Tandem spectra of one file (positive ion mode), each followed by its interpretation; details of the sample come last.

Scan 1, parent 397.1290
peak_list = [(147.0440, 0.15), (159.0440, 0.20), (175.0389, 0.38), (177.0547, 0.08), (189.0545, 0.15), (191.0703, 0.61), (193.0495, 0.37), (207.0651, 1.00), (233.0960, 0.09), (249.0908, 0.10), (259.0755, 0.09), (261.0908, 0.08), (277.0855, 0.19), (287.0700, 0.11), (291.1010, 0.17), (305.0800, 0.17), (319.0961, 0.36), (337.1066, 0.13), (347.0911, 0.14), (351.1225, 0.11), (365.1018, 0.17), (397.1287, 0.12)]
Ion formula C22H21O7+; adduct and structure open. Retention 4.5 min.
Candidates for C22H20O7 [M+H]+, with the chance of each: Preussomerin YT2, COC1CCC23Oc4cccc5c4C(Oc4ccc(O)c1c42)(O3)C(OC)CC5=O: 0.13; COC(=O)C1=COC2OC3C(=Cc4ccc(C)c(OC)c4)C(=O)OC34C=CC1C24: 0.03; other: 0.84
Fragment ions: 147.0440 C9H7O2+; 159.0440 C10H7O2+; 175.0389 C10H7O3+; 177.0547 C10H9O3+; 189.0545 C11H9O3+; 191.0703 C11H11O3+; 193.0495 C10H9O4+; 207.0651 C11H11O4+; 233.0960 C17H13O+; 249.0908 C17H13O2+; 259.0755 C18H11O2+; 261.0908 C18H13O2+; 351.1225 C21H19O5+ loss of CH2O2; 365.1018 C21H17O6+ loss of CH4O; 397.1287 C22H21O7+ precursor

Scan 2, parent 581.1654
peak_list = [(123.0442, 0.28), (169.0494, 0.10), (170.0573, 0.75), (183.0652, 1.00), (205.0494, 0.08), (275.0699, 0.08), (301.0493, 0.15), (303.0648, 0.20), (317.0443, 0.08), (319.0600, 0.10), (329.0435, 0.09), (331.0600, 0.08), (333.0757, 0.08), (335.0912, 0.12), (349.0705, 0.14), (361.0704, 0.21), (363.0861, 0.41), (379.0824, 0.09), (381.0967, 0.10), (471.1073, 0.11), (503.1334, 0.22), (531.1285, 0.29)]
Likely formula C30H28O12 ([M+H]+, ion C30H29O12+). Retention 4.4 min.
Fragment ions: 123.0442 C7H7O2+; 169.0494 C8H9O4+; 170.0573 C8H10O4+•; 183.0652 C9H11O4+; 205.0494 C11H9O4+; 319.0600 C19H11O5+; 331.0600 C20H11O5+; 333.0757 C20H13O5+; 335.0912 C20H15O5+; 349.0705 C20H13O6+; 361.0704 C21H13O6+; 363.0861 C21H15O6+; 379.0824 C21H15O7+; 381.0967 C21H17O7+; 471.1073 C27H19O8+; 503.1334 C28H23O9+ loss of C2H6O3; 531.1285 C29H23O10+ loss of CH6O2

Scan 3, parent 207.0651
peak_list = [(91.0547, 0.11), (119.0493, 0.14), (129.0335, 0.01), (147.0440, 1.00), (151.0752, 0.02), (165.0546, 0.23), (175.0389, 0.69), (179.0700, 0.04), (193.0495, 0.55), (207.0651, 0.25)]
Ion formula C11H11O4+; adduct and structure open. Possibly formed in the source. Retention 4.5 min.
Fragment ions: 91.0547 C7H7+; 119.0493 C8H7O+ loss of C3H4O3; 147.0440 C9H7O2+ loss of C2H4O2; 165.0546 C9H9O3+ loss of C2H2O; 175.0389 C10H7O3+ loss of CH4O; 193.0495 C10H9O4+ loss of CH2; 207.0651 C11H11O4+ precursor

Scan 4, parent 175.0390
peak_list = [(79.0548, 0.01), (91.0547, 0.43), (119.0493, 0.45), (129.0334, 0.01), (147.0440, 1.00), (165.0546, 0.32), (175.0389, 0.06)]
Ion formula C10H7O3+; adduct and structure open. Retention 4.5 min.
Fragment ions: 91.0547 C7H7+ loss of C3O3; 119.0493 C8H7O+ loss of C2O2; 147.0440 C9H7O2+ loss of CO; 175.0389 C10H7O3+ precursor

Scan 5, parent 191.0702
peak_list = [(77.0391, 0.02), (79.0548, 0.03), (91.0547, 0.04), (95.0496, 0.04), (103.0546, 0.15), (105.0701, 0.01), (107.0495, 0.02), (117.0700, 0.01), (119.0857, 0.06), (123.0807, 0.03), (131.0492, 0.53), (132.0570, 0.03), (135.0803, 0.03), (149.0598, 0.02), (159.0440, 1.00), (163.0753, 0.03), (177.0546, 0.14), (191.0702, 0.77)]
Ion formula C11H11O3+; adduct and structure open. Retention 4.5 min.
Fragment ions: 91.0547 C7H7+; 95.0496 C6H7O+ loss of C5H4O2; 103.0546 C8H7+ loss of C3H4O3; 119.0857 C9H11+ loss of C2O3; 131.0492 C9H7O+ loss of C2H4O2; 159.0440 C10H7O2+ loss of CH4O; 177.0546 C10H9O3+ loss of CH2; 191.0702 C11H11O3+ precursor

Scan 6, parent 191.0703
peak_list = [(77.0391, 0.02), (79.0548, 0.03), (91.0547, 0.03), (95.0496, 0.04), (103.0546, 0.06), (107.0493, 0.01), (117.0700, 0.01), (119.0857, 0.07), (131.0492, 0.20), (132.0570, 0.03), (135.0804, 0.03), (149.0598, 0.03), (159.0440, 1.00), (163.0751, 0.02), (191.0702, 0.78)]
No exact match. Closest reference: Sinapyl alcohol, COc1cc(C=CCO)cc(OC)c1O ([M+H-H2O]+ 193.0859), shifted by -2.0157 (-H2). Ion formula C11H11O3+. The link is tentative. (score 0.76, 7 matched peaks) May be an in-source fragment of scan 1. Retention 4.5 min.
Fragment ions: 77.0391 C6H5+; 79.0548 C6H7+; 91.0547 C7H7+; 95.0496 C6H7O+ loss of C5H4O2; 103.0546 C8H7+ loss of C3H4O3; 107.0493 C7H7O+ loss of C4H4O2; 117.0700 C9H9+ loss of C2H2O3; 119.0857 C9H11+ loss of C2O3; 131.0492 C9H7O+ loss of C2H4O2; 135.0804 C9H11O+ loss of C2O2; 149.0598 C9H9O2+ loss of C2H2O; 159.0440 C10H7O2+ loss of CH4O; 163.0751 C10H11O2+ loss of CO; 191.0702 C11H11O3+ precursor

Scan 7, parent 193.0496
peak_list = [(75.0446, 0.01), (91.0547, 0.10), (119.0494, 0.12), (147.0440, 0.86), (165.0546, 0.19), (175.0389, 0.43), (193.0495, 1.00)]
Ion formula C10H9O4+; adduct and structure open. Retention 4.4 min.
Fragment ions: 91.0547 C7H7+; 119.0494 C8H7O+ loss of C2H2O3; 147.0440 C9H7O2+ loss of CH2O2; 165.0546 C9H9O3+ loss of CO; 175.0389 C10H7O3+ loss of H2O; 193.0495 C10H9O4+ precursor

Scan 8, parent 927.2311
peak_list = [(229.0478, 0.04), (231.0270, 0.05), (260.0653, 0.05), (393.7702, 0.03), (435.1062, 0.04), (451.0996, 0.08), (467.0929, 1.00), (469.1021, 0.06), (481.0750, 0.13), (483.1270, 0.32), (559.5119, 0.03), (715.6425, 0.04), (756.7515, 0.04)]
Not annotated. Retention 4.5 min.

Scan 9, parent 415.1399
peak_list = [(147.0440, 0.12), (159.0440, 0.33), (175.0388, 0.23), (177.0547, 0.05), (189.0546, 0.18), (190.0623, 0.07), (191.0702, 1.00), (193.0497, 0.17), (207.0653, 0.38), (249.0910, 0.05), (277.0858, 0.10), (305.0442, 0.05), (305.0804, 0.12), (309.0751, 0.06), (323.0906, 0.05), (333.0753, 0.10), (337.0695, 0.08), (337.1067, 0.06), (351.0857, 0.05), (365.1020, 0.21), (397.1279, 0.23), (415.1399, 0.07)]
Ion formula C22H23O8+; adduct and structure open. Retention 4.5 min.
Fragment ions: 147.0440 C9H7O2+; 159.0440 C10H7O2+; 175.0388 C10H7O3+; 177.0547 C10H9O3+; 189.0546 C11H9O3+; 191.0702 C11H11O3+; 193.0497 C10H9O4+; 207.0653 C11H11O4+; 249.0910 C17H13O2+; 277.0858 C18H13O3+; 365.1020 C21H17O6+ loss of CH6O2; 397.1279 C22H21O7+ loss of H2O; 415.1399 C22H23O8+ precursor

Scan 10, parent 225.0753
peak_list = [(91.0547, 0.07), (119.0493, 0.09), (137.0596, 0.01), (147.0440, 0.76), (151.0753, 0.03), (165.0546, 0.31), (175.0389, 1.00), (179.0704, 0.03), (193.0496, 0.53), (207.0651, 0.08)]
Ion formula C11H13O5+; adduct and structure open. Retention 4.4 min.
Fragment ions: 91.0547 C7H7+; 119.0493 C8H7O+; 147.0440 C9H7O2+ loss of C2H6O3; 165.0546 C9H9O3+ loss of C2H4O2; 175.0389 C10H7O3+ loss of CH6O2; 193.0496 C10H9O4+ loss of CH4O; 207.0651 C11H11O4+ loss of H2O

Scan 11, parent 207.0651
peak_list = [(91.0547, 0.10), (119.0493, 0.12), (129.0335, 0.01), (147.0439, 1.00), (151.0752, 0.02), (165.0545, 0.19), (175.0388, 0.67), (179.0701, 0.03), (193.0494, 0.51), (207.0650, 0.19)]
Ion formula C11H11O4+; adduct and structure open. Retention 4.4 min.
Fragment ions: 91.0547 C7H7+; 119.0493 C8H7O+ loss of C3H4O3; 147.0439 C9H7O2+ loss of C2H4O2; 165.0545 C9H9O3+ loss of C2H2O; 175.0388 C10H7O3+ loss of CH4O; 193.0494 C10H9O4+ loss of CH2; 207.0650 C11H11O4+ precursor

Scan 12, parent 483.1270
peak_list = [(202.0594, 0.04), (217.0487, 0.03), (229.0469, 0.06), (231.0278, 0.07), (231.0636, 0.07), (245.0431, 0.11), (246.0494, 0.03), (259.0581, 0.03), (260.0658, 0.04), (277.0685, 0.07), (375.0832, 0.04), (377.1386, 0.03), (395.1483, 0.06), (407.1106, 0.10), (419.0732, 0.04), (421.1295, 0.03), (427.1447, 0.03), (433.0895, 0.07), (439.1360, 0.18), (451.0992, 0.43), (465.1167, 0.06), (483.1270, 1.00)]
No annotation. Retention 4.5 min.

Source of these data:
Organism or sample type: Stachytarpheta cayennensis
Mass spectrometer: Q Exactive
Run details: extract: methanol-water (4:1); method: C18 reverse phase, positive mode, Q Exactive; latitude and longitude as deposited: 21.64 N, 158.05 W; material: plant
Project: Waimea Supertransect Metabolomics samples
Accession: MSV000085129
